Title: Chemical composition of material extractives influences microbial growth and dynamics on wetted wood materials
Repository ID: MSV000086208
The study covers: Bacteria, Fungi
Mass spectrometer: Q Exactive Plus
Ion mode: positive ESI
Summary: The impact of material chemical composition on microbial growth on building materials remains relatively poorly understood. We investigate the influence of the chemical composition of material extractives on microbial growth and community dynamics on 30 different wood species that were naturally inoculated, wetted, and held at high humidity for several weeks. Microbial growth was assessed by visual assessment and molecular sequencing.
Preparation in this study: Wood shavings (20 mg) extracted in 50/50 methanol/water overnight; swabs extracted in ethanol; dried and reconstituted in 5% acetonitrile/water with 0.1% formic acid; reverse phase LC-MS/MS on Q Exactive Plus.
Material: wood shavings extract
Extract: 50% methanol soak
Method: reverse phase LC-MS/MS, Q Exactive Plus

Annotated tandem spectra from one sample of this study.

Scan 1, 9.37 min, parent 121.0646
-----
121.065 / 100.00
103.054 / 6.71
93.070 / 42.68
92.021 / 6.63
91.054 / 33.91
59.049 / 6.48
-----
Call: Composition C8H9O+; not identified further. Possibly formed in the source. Confidence 1.00.
Fragment ions: 121.065 = precursor; 103.054 = C8H7+; 93.070 = C7H9+; 91.054 = C7H7+

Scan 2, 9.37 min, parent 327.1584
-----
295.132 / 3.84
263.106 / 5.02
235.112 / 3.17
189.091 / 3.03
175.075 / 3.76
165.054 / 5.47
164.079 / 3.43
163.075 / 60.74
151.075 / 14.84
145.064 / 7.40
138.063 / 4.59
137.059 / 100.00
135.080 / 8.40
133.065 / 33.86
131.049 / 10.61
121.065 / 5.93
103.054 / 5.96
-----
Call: Composition C20H23O4+; not identified further. Confidence 1.00.
Structure candidates, most likely first: Secoisolariciresinol, COc1cc(CC(CO)C(CO)Cc2ccc(O)c(OC)c2)ccc1O as [M+H-2H2O]+ (0.30); COc1ccc2c(c1)CC(C1COc3ccc(OC)cc3C1)CO2 as [M+H]+ (0.03); none of these (0.67)
Fragment ions: 263.106 = C18H15O2+; 165.054 = C9H9O3+; 163.075 = C10H11O2+; 151.075 = C9H11O2+; 145.064 = C10H9O+; 137.059 = C8H9O2+; 135.080 = C9H11O+; 133.065 = C9H9O+; 131.049 = C9H7O+; 121.065 = C8H9O+; 103.054 = C8H7+

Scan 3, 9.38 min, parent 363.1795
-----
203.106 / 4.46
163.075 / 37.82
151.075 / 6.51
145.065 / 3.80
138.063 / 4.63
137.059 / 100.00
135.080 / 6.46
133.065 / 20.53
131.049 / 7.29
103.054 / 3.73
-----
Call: Formula C20H26O6, ion [M+H]+. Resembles Secoisolariciresinol (COc1cc(CC(CO)C(CO)Cc2ccc(O)c(OC)c2)ccc1O) but not peak for peak; possibly an isomer. Class: Lignans, neolignans and related compounds > Dibenzylbutane lignans.
Fragment ions: 203.106 = C13H15O2+; 163.075 = C10H11O2+; 151.075 = C9H11O2+; 145.065 = C10H9O+; 137.059 = C8H9O2+; 135.080 = C9H11O+; 133.065 = C9H9O+; 131.049 = C9H7O+; 103.054 = C8H7+

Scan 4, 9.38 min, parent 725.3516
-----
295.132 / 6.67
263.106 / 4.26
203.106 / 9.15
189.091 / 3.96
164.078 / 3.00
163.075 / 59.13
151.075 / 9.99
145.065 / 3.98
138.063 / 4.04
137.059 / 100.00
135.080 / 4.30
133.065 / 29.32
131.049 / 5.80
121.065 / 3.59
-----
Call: Composition C40H53O12+; not identified further. Confidence 1.00.
Structure candidates for C20H26O6 [2M+H]+, most likely first: Secoisolariciresinol, COc1cc(CC(CO)C(CO)Cc2ccc(O)c(OC)c2)ccc1O (0.30); none of these (0.70)
Fragment ions: 295.132 = C19H19O3+; 263.106 = C18H15O2+; 203.106 = C13H15O2+; 163.075 = C10H11O2+; 151.075 = C9H11O2+; 137.059 = C8H9O2+; 135.080 = C9H11O+; 133.065 = C9H9O+; 131.049 = C9H7O+

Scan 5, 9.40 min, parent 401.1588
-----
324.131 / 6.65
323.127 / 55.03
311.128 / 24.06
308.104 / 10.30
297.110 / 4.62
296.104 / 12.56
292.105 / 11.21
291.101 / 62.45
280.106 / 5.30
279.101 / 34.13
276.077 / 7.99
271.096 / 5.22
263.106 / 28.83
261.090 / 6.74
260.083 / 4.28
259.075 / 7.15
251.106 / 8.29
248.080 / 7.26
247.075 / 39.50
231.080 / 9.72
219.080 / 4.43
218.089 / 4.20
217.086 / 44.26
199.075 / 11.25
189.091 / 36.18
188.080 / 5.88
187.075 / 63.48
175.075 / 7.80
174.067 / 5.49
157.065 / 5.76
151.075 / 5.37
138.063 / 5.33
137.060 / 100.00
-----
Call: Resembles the [M+H]+ spectrum of pinoresinol (COc1cc(C2OCC3C(c4ccc(O)c(OC)c4)OCC23)ccc1O, m/z 359.1489); the precursor differs by +C2H2O. Likely C22H24O7, observed as [M+H]+. The link is tentative.
Fragment ions: 323.127 = C20H19O4+; 311.128 = C19H19O4+; 291.101 = C19H15O3+; 279.101 = C18H15O3+; 271.096 = C16H15O4+; 263.106 = C18H15O2+; 251.106 = C17H15O2+; 219.080 = C16H11O+; 217.086 = C13H13O3+; 199.075 = C13H11O2+; 189.091 = C12H13O2+; 187.075 = C12H11O2+; 175.075 = C11H11O2+; 157.065 = C11H9O+; 151.075 = C9H11O2+; 137.060 = C8H9O2+

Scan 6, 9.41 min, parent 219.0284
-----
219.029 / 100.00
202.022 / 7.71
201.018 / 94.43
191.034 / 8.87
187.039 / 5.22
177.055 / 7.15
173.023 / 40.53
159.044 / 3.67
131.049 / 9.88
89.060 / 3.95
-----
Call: Ion formula probably C11H7O5+. Confidence 0.83.
Fragment ions: 219.029 = precursor; 191.034 = C10H7O4+; 131.049 = C9H7O+

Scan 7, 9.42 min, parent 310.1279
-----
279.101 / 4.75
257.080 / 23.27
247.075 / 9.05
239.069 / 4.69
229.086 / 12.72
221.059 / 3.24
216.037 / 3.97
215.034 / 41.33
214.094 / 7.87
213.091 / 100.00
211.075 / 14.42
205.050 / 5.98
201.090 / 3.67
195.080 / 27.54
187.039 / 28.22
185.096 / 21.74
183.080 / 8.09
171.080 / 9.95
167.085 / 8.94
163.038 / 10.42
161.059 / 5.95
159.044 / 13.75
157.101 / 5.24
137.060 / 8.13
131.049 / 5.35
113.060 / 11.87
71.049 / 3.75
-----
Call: Ion C15H20NO6+, likely [M+NH4]+ of C15H16O6; structure open. Confidence 0.94.
Fragment ions: 257.080 = C15H13O4+; 239.069 = C15H11O3+; 229.086 = C14H13O3+; 215.034 = C12H7O4+; 213.091 = C14H13O2+; 211.075 = C14H11O2+; 205.050 = C11H9O4+; 195.080 = C14H11O+; 185.096 = C13H13O+; 183.080 = C13H11O+; 171.080 = C12H11O+; 167.085 = C13H11+; 163.038 = C9H7O3+; 161.059 = C10H9O2+; 159.044 = C10H7O2+; 157.101 = C12H13+; 137.060 = C8H9O2+; 131.049 = C9H7O+; 113.060 = C6H9O2+

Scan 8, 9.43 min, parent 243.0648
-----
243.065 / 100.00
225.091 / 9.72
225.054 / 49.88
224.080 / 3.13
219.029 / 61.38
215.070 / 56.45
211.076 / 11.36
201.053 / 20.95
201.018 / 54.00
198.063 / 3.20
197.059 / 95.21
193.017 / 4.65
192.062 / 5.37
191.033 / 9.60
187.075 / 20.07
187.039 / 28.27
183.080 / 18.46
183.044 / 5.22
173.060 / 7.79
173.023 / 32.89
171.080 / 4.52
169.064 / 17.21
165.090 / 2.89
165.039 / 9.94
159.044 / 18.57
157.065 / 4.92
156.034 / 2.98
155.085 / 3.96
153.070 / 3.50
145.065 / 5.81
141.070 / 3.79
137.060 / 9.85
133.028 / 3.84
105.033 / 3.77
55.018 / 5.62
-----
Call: Composition C14H11O4+; not identified further. Confidence 1.00.
Fragment ions: 243.065 = precursor; 225.054 = C14H9O3+; 215.070 = C13H11O3+; 201.053 = C12H9O3+; 197.059 = C13H9O2+; 191.033 = C10H7O4+; 187.075 = C12H11O2+; 187.039 = C11H7O3+; 183.044 = C12H7O2+; 173.060 = C11H9O2+; 171.080 = C12H11O+; 169.064 = C12H9O+; 159.044 = C10H7O2+; 157.065 = C11H9O+; 155.085 = C12H11+; 145.065 = C10H9O+; 133.028 = C8H5O2+; 55.018 = C3H3O+
